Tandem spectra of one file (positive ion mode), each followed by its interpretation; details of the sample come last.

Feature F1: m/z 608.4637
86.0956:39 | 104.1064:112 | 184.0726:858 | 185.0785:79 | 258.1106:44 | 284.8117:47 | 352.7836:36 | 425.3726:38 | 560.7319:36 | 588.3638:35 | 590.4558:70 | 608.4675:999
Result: Peaks explained: 590.4558 C32H65NO6P+, 184.0726 C5H15NO4P+, 104.1064 C5H14NO+, 86.0956 C5H12N+. [M+H]+ of LPC 24:0, C32H66NO7P (rule-based lipid annotation). Retention 546 s.

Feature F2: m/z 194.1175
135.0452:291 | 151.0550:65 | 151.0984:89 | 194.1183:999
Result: C11H16NO2+; most likely C11H15NO2 as [M+H]+. No structure assigned. (p = 0.92). Retention 880 s.

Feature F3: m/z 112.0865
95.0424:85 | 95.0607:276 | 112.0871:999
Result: Ion formula C5H10N3+; adduct and structure open. (p = 1.00). Retention 16 s.
Structure candidates for C5H9N3 [M+H]+, most likely first: Betazole, NCCc1ccn[nH]1: 0.10; other: 0.90

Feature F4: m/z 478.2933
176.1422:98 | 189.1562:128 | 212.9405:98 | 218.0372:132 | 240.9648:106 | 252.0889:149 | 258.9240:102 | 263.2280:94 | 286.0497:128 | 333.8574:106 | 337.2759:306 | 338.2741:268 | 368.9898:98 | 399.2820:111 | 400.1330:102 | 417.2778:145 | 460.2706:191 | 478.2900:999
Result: Lipid: LPE 18:2 (C23H44NO7P, [M+H]+). Retention 227 s.

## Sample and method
Organism: Mus musculus
Acquired on: Bruker impact HD (Q-TOF)
Preparation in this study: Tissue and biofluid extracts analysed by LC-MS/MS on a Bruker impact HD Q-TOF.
Run details: treatment: poly(I:C) (maternal immune stimulation); time: embryonic day 17.5
Project: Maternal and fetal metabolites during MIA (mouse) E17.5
Keywords: Microbiome, pregnancy, fetomaternal
